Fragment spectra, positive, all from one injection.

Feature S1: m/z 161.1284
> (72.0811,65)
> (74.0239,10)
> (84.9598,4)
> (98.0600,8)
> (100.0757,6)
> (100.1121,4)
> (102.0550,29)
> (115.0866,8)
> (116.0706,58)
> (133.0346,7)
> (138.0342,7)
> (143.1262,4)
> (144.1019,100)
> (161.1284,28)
Composition C7H17N2O2+; not identified further. It comes off at 27 s.
Fragment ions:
- m/z 72.0811 C4H10N+
- m/z 74.0239 C2H4NO2+
- m/z 98.0600 C5H8NO+
- m/z 100.0757 C5H10NO+
- m/z 100.1121 C6H14N+
- m/z 102.0550 C4H8NO2+
- m/z 115.0866 C5H11N2O+
- m/z 116.0706 C5H10NO2+
- m/z 144.1019 C7H14NO2+
- m/z 161.1284 precursor

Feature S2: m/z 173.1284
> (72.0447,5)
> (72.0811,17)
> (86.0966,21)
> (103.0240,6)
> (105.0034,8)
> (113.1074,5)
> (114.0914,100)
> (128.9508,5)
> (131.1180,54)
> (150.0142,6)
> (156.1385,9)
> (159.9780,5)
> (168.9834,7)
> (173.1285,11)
Likely formula C8H16N2O2 ([M+H]+, ion C8H17N2O2+). It comes off at 30 s.
Chance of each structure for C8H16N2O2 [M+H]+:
- N-(4-acetamidobutyl)acetamide, CC(=O)NCCCCNC(C)=O (0.30)
- N-(5-formamidopentyl)acetamide, CC(=O)NCCCCCNC=O (in silico) (0.03)
- something else (0.67)
Fragment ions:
- m/z 72.0447 C3H6NO+
- m/z 72.0811 C4H10N+
- m/z 86.0966 C5H12N+
- m/z 113.1074 C6H13N2+
- m/z 114.0914 C6H12NO+
- m/z 131.1180 C6H15N2O+
- m/z 173.1285 precursor

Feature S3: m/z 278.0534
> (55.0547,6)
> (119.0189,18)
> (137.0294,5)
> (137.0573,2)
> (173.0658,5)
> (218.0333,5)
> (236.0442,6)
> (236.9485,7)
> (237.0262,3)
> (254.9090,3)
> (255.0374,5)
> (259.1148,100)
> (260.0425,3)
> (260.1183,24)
No confident match or formula. It comes off at 36 s.

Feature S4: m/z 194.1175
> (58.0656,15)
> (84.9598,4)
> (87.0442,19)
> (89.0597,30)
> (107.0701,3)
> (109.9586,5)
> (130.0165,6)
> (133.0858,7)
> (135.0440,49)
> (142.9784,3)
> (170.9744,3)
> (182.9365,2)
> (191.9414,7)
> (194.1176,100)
Composition C11H16NO2+; not identified further. It comes off at 39 s.
Chance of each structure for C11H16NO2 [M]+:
- (4-carboxyphenyl)methyl-trimethylazanium, C[N+](C)(C)Cc1ccc(C(=O)O)cc1 (0.27)
- something else (0.73)
Fragment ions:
- m/z 58.0656 C3H8N+
- m/z 87.0442 C4H7O2+
- m/z 135.0440 C8H7O2+
- m/z 194.1176 precursor

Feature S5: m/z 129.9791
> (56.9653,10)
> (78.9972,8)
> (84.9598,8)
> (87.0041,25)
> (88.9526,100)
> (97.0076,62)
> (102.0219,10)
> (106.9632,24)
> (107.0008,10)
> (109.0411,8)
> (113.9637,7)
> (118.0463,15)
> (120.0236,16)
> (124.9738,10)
No confident match or formula. It comes off at 46 s.

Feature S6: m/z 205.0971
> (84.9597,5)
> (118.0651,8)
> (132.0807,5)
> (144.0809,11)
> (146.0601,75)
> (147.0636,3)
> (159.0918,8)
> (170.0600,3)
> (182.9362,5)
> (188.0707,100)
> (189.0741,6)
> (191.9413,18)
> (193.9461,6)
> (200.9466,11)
[M+H]+ of Tryptophan (C11H12N2O2); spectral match. NC(Cc1c[nH]c2ccccc12)C(=O)O The isomer O=C(O)CNCc1c[nH]c2ccccc12 fits about as well. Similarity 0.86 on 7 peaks. It comes off at 53 s.
Fragment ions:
- m/z 118.0651 C8H8N+
- m/z 132.0807 C9H10N+
- m/z 144.0809 C10H10N+
- m/z 146.0601 C9H8NO+
- m/z 159.0918 C10H11N2+
- m/z 170.0600 C11H8NO+
- m/z 188.0707 C11H10NO2+

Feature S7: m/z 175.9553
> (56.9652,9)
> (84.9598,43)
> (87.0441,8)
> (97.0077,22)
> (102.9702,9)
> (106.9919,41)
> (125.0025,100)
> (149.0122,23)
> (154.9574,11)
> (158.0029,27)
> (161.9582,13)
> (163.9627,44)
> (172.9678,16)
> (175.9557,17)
Not annotated. It comes off at 56 s.

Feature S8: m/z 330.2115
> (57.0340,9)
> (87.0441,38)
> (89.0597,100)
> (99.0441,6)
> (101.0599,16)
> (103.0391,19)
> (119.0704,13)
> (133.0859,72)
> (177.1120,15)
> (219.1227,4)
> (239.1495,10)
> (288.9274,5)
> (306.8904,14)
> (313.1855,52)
Likely formula C13H28O8 ([M+NH4]+, ion C13H32NO8+). It comes off at 67 s.
Chance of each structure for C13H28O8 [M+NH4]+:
- OCCOCCOCCOCCOCCOCC(O)CO (0.37)
- something else (0.63)
Fragment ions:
- m/z 57.0340 C3H5O+
- m/z 87.0441 C4H7O2+
- m/z 89.0597 C4H9O2+
- m/z 99.0441 C5H7O2+
- m/z 101.0599 C5H9O2+
- m/z 103.0391 C4H7O3+
- m/z 119.0704 C5H11O3+
- m/z 177.1120 C8H17O4+
- m/z 219.1227 C10H19O5+
- m/z 239.1495 C10H23O6+
- m/z 313.1855 C13H29O8+

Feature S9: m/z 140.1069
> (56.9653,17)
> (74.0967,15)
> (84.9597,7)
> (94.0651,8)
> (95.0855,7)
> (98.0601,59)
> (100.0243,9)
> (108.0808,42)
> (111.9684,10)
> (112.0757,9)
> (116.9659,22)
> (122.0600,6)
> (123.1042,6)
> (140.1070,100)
Likely formula C8H13NO ([M+H]+, ion C8H14NO+). It comes off at 69 s.
Fragment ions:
- m/z 74.0967 C4H12N+
- m/z 94.0651 C6H8N+
- m/z 95.0855 C7H11+
- m/z 98.0601 C5H8NO+
- m/z 108.0808 C7H10N+
- m/z 112.0757 C6H10NO+
- m/z 140.1070 precursor

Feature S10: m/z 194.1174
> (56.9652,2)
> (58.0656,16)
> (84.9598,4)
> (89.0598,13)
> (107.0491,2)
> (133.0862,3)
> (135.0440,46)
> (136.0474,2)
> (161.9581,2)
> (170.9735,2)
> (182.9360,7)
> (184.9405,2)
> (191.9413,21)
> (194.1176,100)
Composition C11H16NO2+; not identified further. It comes off at 70 s.
Chance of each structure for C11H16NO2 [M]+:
- (4-carboxyphenyl)methyl-trimethylazanium, C[N+](C)(C)Cc1ccc(C(=O)O)cc1 (0.28)
- something else (0.72)
Fragment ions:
- m/z 58.0656 C3H8N+
- m/z 107.0491 C7H7O+
- m/z 135.0440 C8H7O2+
- m/z 194.1176 precursor

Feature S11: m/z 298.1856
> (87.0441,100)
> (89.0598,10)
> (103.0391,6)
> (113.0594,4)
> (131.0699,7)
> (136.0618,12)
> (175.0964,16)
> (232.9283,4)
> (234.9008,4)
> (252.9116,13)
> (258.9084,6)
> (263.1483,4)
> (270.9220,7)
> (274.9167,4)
Likely formula C12H24O7 ([M+NH4]+, ion C12H28NO7+). It comes off at 72 s.
Chance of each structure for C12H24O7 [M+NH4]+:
- O=CCOCCOCCOCCOCCOCCO (0.12)
- 1,4,7,10,13,16-hexaoxacyclooctadecan-2-ol, OC1COCCOCCOCCOCCOCCO1 (0.06)
- something else (0.82)
Fragment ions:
- m/z 87.0441 C4H7O2+
- m/z 89.0598 C4H9O2+
- m/z 103.0391 C4H7O3+
- m/z 131.0699 C6H11O3+

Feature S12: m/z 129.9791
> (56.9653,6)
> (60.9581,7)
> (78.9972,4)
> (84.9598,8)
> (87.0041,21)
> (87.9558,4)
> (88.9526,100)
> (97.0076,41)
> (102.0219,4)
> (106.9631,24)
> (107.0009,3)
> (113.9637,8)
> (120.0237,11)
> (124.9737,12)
Not annotated. It comes off at 76 s.

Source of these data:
Source: Homo sapiens
Acquired on: Q Exactive
Study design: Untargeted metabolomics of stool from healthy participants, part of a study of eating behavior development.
This injection: method: C18 RP-UHPLC, Q Exactive, positive mode; material: stool; clinical group: healthy; extract: ethanol-water (9:1)
Title: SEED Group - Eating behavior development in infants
Keywords: Metabolomics
